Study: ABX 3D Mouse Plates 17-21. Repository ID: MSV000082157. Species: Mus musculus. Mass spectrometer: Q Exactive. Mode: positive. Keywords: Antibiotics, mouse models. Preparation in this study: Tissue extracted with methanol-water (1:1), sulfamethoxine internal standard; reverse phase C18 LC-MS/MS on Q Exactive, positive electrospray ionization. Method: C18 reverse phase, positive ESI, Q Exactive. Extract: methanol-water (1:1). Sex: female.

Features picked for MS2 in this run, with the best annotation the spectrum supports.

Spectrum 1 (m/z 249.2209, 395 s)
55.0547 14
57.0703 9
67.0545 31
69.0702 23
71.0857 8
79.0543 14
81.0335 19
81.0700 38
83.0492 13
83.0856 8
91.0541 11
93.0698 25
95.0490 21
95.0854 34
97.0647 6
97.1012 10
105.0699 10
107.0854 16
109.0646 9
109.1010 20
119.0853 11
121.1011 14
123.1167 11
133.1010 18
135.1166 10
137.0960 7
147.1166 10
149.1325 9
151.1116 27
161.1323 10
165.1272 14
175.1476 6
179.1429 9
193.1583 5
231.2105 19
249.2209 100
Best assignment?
Ion formula C17H29O+; adduct and structure open.
Peaks:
- 249.2209 C17H29O+ precursor
- 231.2105 C17H27+
- 193.1583 C13H21O+
- 179.1429 C12H19O+
- 175.1476 C13H19+
- 165.1272 C11H17O+
- 161.1323 C12H17+
- 151.1116 C10H15O+
- 149.1325 C11H17+
- 147.1166 C11H15+
- 137.0960 C9H13O+
- 135.1166 C10H15+
- 133.1010 C10H13+
- 123.1167 C9H15+
- 121.1011 C9H13+
- 119.0853 C9H11+
- 109.1010 C8H13+
- 109.0646 C7H9O+
- 107.0854 C8H11+
- 105.0699 C8H9+
- 97.1012 C7H13+
- 97.0647 C6H9O+
- 95.0854 C7H11+
- 95.0490 C6H7O+
- 93.0698 C7H9+
- 91.0541 C7H7+
- 83.0856 C6H11+
- 83.0492 C5H7O+
- 81.0700 C6H9+
- 81.0335 C5H5O+
- 79.0543 C6H7+
- 71.0857 C5H11+
- 69.0702 C5H9+
- 67.0545 C5H7+
- 57.0703 C4H9+
- 55.0547 C4H7+

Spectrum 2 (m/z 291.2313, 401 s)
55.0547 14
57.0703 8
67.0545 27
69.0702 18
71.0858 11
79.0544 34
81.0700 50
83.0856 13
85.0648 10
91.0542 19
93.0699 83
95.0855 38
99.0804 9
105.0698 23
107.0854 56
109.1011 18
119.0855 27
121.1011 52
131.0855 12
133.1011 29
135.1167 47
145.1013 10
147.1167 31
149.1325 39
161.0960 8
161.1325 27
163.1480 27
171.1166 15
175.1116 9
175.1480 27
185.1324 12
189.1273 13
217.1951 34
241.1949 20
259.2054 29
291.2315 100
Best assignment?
Ion formula C19H31O2+; adduct and structure open. Class: Fatty Acyls.
Peaks:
- 291.2315 C19H31O2+ precursor
- 259.2054 C18H27O+
- 241.1949 C18H25+
- 217.1951 C16H25+
- 189.1273 C13H17O+
- 175.1480 C13H19+
- 175.1116 C12H15O+
- 163.1480 C12H19+
- 161.1325 C12H17+
- 161.0960 C11H13O+
- 149.1325 C11H17+
- 147.1167 C11H15+
- 145.1013 C11H13+
- 135.1167 C10H15+
- 133.1011 C10H13+
- 131.0855 C10H11+
- 121.1011 C9H13+
- 119.0855 C9H11+
- 109.1011 C8H13+
- 107.0854 C8H11+
- 105.0698 C8H9+
- 99.0804 C6H11O+
- 95.0855 C7H11+
- 93.0699 C7H9+
- 91.0542 C7H7+
- 85.0648 C5H9O+
- 83.0856 C6H11+
- 81.0700 C6H9+
- 79.0544 C6H7+
- 71.0858 C5H11+
- 69.0702 C5H9+
- 67.0545 C5H7+
- 57.0703 C4H9+
- 55.0547 C4H7+

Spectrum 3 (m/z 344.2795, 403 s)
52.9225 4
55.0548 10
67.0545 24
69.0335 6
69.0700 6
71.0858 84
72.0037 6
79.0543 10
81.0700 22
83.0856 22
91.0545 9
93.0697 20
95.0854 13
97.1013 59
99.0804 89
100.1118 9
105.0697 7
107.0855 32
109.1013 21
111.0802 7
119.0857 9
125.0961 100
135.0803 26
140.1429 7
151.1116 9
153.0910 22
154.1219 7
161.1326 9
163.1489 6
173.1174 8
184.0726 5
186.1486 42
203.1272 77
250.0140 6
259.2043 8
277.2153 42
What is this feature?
Ion formula C19H38NO4+; adduct and structure open. Class: Fatty Acyls.
Peaks:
- 277.2153 C18H29O2+
- 203.1272 C10H19O4+
- 186.1486 C10H20NO2+
- 173.1174 C9H17O3+
- 163.1489 C12H19+
- 161.1326 C12H17+
- 154.1219 C9H16NO+
- 153.0910 C9H13O2+
- 151.1116 C10H15O+
- 135.0803 C9H11O+
- 125.0961 C8H13O+
- 119.0857 C9H11+
- 111.0802 C7H11O+
- 109.1013 C8H13+
- 107.0855 C8H11+
- 105.0697 C8H9+
- 99.0804 C6H11O+
- 97.1013 C7H13+
- 95.0854 C7H11+
- 93.0697 C7H9+
- 91.0545 C7H7+
- 83.0856 C6H11+
- 81.0700 C6H9+
- 79.0543 C6H7+
- 71.0858 C5H11+
- 69.0700 C5H9+
- 69.0335 C4H5O+
- 67.0545 C5H7+
- 55.0548 C4H7+

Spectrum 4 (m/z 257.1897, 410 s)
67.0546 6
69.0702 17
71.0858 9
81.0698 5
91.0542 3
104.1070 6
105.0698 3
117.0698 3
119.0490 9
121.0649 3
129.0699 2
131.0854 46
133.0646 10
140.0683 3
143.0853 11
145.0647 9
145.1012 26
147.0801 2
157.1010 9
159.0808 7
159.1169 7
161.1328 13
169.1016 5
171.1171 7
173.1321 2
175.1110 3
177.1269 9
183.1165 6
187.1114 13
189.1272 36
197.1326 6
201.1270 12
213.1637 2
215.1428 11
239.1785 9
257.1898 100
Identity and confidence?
Ion formula C18H25O+; adduct and structure open.
Peaks:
- 257.1898 C18H25O+ precursor
- 239.1785 C18H23+
- 215.1428 C15H19O+
- 213.1637 C16H21+
- 201.1270 C14H17O+
- 197.1326 C15H17+
- 189.1272 C13H17O+
- 187.1114 C13H15O+
- 183.1165 C14H15+
- 177.1269 C12H17O+
- 175.1110 C12H15O+
- 173.1321 C13H17+
- 171.1171 C13H15+
- 169.1016 C13H13+
- 161.1328 C12H17+
- 159.1169 C12H15+
- 159.0808 C11H11O+
- 157.1010 C12H13+
- 147.0801 C10H11O+
- 145.1012 C11H13+
- 145.0647 C10H9O+
- 143.0853 C11H11+
- 133.0646 C9H9O+
- 131.0854 C10H11+
- 129.0699 C10H9+
- 121.0649 C8H9O+
- 119.0490 C8H7O+
- 117.0698 C9H9+
- 105.0698 C8H9+
- 91.0542 C7H7+
- 81.0698 C6H9+
- 71.0858 C5H11+
- 69.0702 C5H9+
- 67.0546 C5H7+

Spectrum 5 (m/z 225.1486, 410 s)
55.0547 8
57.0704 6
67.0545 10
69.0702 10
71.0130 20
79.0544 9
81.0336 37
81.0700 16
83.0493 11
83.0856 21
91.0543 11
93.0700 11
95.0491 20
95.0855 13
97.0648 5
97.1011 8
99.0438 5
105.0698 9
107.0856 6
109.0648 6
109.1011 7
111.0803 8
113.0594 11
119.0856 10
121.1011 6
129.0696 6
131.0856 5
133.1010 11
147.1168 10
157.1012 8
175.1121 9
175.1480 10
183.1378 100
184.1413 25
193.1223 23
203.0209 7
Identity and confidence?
Ion formula C13H21O3+; adduct and structure open.
Peaks:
- 193.1223 C12H17O2+
- 183.1378 C11H19O2+
- 175.1121 C12H15O+
- 157.1012 C12H13+
- 147.1168 C11H15+
- 133.1010 C10H13+
- 131.0856 C10H11+
- 129.0696 C10H9+
- 121.1011 C9H13+
- 119.0856 C9H11+
- 113.0594 C6H9O2+
- 111.0803 C7H11O+
- 109.1011 C8H13+
- 109.0648 C7H9O+
- 107.0856 C8H11+
- 105.0698 C8H9+
- 99.0438 C5H7O2+
- 97.1011 C7H13+
- 97.0648 C6H9O+
- 95.0855 C7H11+
- 95.0491 C6H7O+
- 93.0700 C7H9+
- 91.0543 C7H7+
- 83.0856 C6H11+
- 83.0493 C5H7O+
- 81.0700 C6H9+
- 81.0336 C5H5O+
- 79.0544 C6H7+
- 71.0130 C3H3O2+
- 69.0702 C5H9+
- 67.0545 C5H7+
- 57.0704 C4H9+
- 55.0547 C4H7+

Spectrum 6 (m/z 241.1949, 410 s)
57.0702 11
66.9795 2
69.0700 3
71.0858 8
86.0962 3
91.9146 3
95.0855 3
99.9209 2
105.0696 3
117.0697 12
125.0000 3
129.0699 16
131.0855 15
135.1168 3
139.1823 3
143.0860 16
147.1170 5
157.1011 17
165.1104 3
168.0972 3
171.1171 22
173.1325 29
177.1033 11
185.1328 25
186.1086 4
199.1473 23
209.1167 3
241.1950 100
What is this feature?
Ion formula C18H25+; adduct and structure open.
Peaks:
- 241.1950 C18H25+ precursor
- 199.1473 C15H19+
- 185.1328 C14H17+
- 173.1325 C13H17+
- 171.1171 C13H15+
- 157.1011 C12H13+
- 147.1170 C11H15+
- 143.0860 C11H11+
- 135.1168 C10H15+
- 131.0855 C10H11+
- 129.0699 C10H9+
- 117.0697 C9H9+
- 105.0696 C8H9+
- 95.0855 C7H11+
- 71.0858 C5H11+
- 69.0700 C5H9+
- 57.0702 C4H9+

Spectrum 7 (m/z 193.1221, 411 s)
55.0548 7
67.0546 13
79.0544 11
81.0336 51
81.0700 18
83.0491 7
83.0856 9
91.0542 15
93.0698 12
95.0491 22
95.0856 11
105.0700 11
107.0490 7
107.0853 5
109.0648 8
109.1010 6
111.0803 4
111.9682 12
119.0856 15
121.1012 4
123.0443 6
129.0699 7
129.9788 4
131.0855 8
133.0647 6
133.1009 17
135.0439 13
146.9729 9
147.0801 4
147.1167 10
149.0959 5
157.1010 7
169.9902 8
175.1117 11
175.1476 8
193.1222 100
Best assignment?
Ion formula C12H17O2+; adduct and structure open.
Peaks:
- 193.1222 C12H17O2+ precursor
- 175.1117 C12H15O+
- 157.1010 C12H13+
- 149.0959 C10H13O+
- 147.1167 C11H15+
- 147.0801 C10H11O+
- 135.0439 C8H7O2+
- 133.1009 C10H13+
- 133.0647 C9H9O+
- 131.0855 C10H11+
- 129.0699 C10H9+
- 123.0443 C7H7O2+
- 121.1012 C9H13+
- 119.0856 C9H11+
- 111.0803 C7H11O+
- 109.1010 C8H13+
- 109.0648 C7H9O+
- 107.0853 C8H11+
- 107.0490 C7H7O+
- 105.0700 C8H9+
- 95.0856 C7H11+
- 95.0491 C6H7O+
- 93.0698 C7H9+
- 91.0542 C7H7+
- 83.0856 C6H11+
- 83.0491 C5H7O+
- 81.0700 C6H9+
- 81.0336 C5H5O+
- 79.0544 C6H7+
- 67.0546 C5H7+
- 55.0548 C4H7+

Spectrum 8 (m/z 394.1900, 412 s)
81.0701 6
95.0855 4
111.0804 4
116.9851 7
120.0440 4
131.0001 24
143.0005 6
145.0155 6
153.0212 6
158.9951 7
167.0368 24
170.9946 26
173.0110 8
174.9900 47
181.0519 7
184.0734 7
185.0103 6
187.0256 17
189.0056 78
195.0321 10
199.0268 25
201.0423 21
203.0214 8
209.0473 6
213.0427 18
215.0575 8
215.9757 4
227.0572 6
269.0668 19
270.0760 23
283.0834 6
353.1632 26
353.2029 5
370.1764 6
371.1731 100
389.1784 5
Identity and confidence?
Unknown.

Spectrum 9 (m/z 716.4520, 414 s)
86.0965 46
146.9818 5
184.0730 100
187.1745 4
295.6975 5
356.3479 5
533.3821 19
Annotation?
Unknown.

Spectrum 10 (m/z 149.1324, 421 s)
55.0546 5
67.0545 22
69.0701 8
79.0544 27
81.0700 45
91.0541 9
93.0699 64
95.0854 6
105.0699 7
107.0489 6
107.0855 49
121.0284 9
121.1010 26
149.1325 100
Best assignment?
Ion formula C11H17+; adduct and structure open.
Peaks:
- 149.1325 C11H17+ precursor
- 121.1010 C9H13+
- 107.0855 C8H11+
- 105.0699 C8H9+
- 95.0854 C7H11+
- 93.0699 C7H9+
- 91.0541 C7H7+
- 81.0700 C6H9+
- 79.0544 C6H7+
- 69.0701 C5H9+
- 67.0545 C5H7+
- 55.0546 C4H7+

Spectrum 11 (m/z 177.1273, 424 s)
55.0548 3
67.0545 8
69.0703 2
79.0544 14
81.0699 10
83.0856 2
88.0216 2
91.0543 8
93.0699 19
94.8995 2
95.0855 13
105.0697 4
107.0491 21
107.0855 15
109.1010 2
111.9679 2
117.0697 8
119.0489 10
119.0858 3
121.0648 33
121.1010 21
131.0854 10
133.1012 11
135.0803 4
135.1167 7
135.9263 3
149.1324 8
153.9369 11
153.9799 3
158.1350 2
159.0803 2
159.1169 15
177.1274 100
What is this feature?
Ion formula C12H17O+; adduct and structure open.
Peaks:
- 177.1274 C12H17O+ precursor
- 159.1169 C12H15+
- 149.1324 C11H17+
- 135.1167 C10H15+
- 135.0803 C9H11O+
- 133.1012 C10H13+
- 131.0854 C10H11+
- 121.1010 C9H13+
- 121.0648 C8H9O+
- 119.0858 C9H11+
- 119.0489 C8H7O+
- 117.0697 C9H9+
- 109.1010 C8H13+
- 107.0855 C8H11+
- 107.0491 C7H7O+
- 105.0697 C8H9+
- 95.0855 C7H11+
- 93.0699 C7H9+
- 91.0543 C7H7+
- 83.0856 C6H11+
- 81.0699 C6H9+
- 79.0544 C6H7+
- 69.0703 C5H9+
- 67.0545 C5H7+
- 55.0548 C4H7+

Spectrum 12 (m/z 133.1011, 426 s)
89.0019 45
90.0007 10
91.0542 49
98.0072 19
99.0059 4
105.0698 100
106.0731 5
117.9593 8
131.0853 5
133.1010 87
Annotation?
Ion formula C10H13+; adduct and structure open.
Peaks:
- 133.1010 C10H13+ precursor
- 105.0698 C8H9+
- 91.0542 C7H7+

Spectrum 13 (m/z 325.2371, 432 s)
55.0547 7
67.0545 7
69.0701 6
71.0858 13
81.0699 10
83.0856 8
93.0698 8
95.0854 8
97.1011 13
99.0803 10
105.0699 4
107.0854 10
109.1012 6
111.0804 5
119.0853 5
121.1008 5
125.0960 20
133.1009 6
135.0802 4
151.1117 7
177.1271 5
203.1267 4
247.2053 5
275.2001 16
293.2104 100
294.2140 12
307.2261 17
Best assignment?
Ion formula C19H33O4+; adduct and structure open. Class: Fatty Acyls.
Peaks:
- 307.2261 C19H31O3+
- 293.2104 C18H29O3+
- 275.2001 C18H27O2+
- 247.2053 C17H27O+
- 203.1267 C10H19O4+
- 177.1271 C12H17O+
- 151.1117 C10H15O+
- 135.0802 C9H11O+
- 133.1009 C10H13+
- 125.0960 C8H13O+
- 121.1008 C9H13+
- 119.0853 C9H11+
- 111.0804 C7H11O+
- 109.1012 C8H13+
- 107.0854 C8H11+
- 105.0699 C8H9+
- 99.0803 C6H11O+
- 97.1011 C7H13+
- 95.0854 C7H11+
- 93.0698 C7H9+
- 83.0856 C6H11+
- 81.0699 C6H9+
- 71.0858 C5H11+
- 69.0701 C5H9+
- 67.0545 C5H7+
- 55.0547 C4H7+

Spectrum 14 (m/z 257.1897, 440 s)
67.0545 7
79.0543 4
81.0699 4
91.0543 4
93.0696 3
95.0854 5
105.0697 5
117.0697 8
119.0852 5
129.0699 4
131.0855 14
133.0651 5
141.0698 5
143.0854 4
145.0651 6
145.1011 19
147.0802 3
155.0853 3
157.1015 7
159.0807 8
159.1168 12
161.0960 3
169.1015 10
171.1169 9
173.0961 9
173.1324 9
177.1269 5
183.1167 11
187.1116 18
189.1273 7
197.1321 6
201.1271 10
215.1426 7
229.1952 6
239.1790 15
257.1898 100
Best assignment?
Ion formula C18H25O+; adduct and structure open.
Peaks:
- 257.1898 C18H25O+ precursor
- 239.1790 C18H23+
- 229.1952 C17H25+
- 215.1426 C15H19O+
- 201.1271 C14H17O+
- 197.1321 C15H17+
- 189.1273 C13H17O+
- 187.1116 C13H15O+
- 183.1167 C14H15+
- 177.1269 C12H17O+
- 173.1324 C13H17+
- 173.0961 C12H13O+
- 171.1169 C13H15+
- 169.1015 C13H13+
- 161.0960 C11H13O+
- 159.1168 C12H15+
- 159.0807 C11H11O+
- 157.1015 C12H13+
- 155.0853 C12H11+
- 147.0802 C10H11O+
- 145.1011 C11H13+
- 145.0651 C10H9O+
- 143.0854 C11H11+
- 141.0698 C11H9+
- 133.0651 C9H9O+
- 131.0855 C10H11+
- 129.0699 C10H9+
- 119.0852 C9H11+
- 117.0697 C9H9+
- 105.0697 C8H9+
- 95.0854 C7H11+
- 93.0696 C7H9+
- 91.0543 C7H7+
- 81.0699 C6H9+
- 79.0543 C6H7+
- 67.0545 C5H7+

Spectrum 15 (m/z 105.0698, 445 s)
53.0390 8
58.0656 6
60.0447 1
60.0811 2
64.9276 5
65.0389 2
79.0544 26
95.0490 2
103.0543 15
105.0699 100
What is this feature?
Ion formula C8H9+; adduct and structure open. Possibly formed in the source.
Peaks:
- 105.0699 C8H9+ precursor
- 79.0544 C6H7+
- 65.0389 C5H5+
- 53.0390 C4H5+

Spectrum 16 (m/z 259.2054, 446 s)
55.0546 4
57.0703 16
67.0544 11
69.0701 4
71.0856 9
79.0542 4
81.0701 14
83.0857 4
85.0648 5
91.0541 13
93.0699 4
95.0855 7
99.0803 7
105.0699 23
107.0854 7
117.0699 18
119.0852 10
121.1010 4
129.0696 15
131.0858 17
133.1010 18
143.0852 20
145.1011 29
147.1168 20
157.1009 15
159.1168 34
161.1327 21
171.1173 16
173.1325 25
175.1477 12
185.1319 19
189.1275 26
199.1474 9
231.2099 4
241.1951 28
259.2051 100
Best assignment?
Ion formula C18H27O+; adduct and structure open.
Peaks:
- 259.2051 C18H27O+ precursor
- 241.1951 C18H25+
- 231.2099 C17H27+
- 199.1474 C15H19+
- 189.1275 C13H17O+
- 185.1319 C14H17+
- 175.1477 C13H19+
- 173.1325 C13H17+
- 171.1173 C13H15+
- 161.1327 C12H17+
- 159.1168 C12H15+
- 157.1009 C12H13+
- 147.1168 C11H15+
- 145.1011 C11H13+
- 143.0852 C11H11+
- 133.1010 C10H13+
- 131.0858 C10H11+
- 129.0696 C10H9+
- 121.1010 C9H13+
- 119.0852 C9H11+
- 117.0699 C9H9+
- 107.0854 C8H11+
- 105.0699 C8H9+
- 99.0803 C6H11O+
- 95.0855 C7H11+
- 93.0699 C7H9+
- 91.0541 C7H7+
- 85.0648 C5H9O+
- 83.0857 C6H11+
- 81.0701 C6H9+
- 79.0542 C6H7+
- 71.0856 C5H11+
- 69.0701 C5H9+
- 67.0544 C5H7+
- 57.0703 C4H9+
- 55.0546 C4H7+

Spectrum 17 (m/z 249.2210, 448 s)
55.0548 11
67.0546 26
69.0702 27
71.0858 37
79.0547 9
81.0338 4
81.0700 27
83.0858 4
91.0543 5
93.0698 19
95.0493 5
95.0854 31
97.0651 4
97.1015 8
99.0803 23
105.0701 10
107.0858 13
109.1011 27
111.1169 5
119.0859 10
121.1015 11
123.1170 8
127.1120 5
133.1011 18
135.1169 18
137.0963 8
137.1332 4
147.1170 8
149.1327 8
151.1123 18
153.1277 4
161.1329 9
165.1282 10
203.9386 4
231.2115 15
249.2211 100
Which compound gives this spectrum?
Ion formula C17H29O+; adduct and structure open.
Peaks:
- 249.2211 C17H29O+ precursor
- 231.2115 C17H27+
- 165.1282 C11H17O+
- 161.1329 C12H17+
- 153.1277 C10H17O+
- 151.1123 C10H15O+
- 149.1327 C11H17+
- 147.1170 C11H15+
- 137.1332 C10H17+
- 137.0963 C9H13O+
- 135.1169 C10H15+
- 133.1011 C10H13+
- 127.1120 C8H15O+
- 123.1170 C9H15+
- 121.1015 C9H13+
- 119.0859 C9H11+
- 111.1169 C8H15+
- 109.1011 C8H13+
- 107.0858 C8H11+
- 105.0701 C8H9+
- 99.0803 C6H11O+
- 97.1015 C7H13+
- 97.0651 C6H9O+
- 95.0854 C7H11+
- 95.0493 C6H7O+
- 93.0698 C7H9+
- 91.0543 C7H7+
- 83.0858 C6H11+
- 81.0700 C6H9+
- 81.0338 C5H5O+
- 79.0547 C6H7+
- 71.0858 C5H11+
- 69.0702 C5H9+
- 67.0546 C5H7+
- 55.0548 C4H7+

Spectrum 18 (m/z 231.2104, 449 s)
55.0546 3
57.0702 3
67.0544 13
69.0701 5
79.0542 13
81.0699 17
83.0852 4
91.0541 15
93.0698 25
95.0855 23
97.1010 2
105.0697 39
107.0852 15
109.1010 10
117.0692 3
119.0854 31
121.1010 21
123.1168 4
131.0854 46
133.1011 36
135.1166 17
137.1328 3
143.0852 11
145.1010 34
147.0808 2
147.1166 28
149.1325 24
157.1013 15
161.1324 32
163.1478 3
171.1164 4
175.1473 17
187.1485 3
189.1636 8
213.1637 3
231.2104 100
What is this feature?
Ion formula C17H27+; adduct and structure open.
Peaks:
- 231.2104 C17H27+ precursor
- 189.1636 C14H21+
- 187.1485 C14H19+
- 175.1473 C13H19+
- 163.1478 C12H19+
- 161.1324 C12H17+
- 149.1325 C11H17+
- 147.1166 C11H15+
- 145.1010 C11H13+
- 137.1328 C10H17+
- 135.1166 C10H15+
- 133.1011 C10H13+
- 131.0854 C10H11+
- 123.1168 C9H15+
- 121.1010 C9H13+
- 119.0854 C9H11+
- 117.0692 C9H9+
- 109.1010 C8H13+
- 107.0852 C8H11+
- 105.0697 C8H9+
- 97.1010 C7H13+
- 95.0855 C7H11+
- 93.0698 C7H9+
- 91.0541 C7H7+
- 83.0852 C6H11+
- 81.0699 C6H9+
- 79.0542 C6H7+
- 69.0701 C5H9+
- 67.0544 C5H7+
- 57.0702 C4H9+
- 55.0546 C4H7+
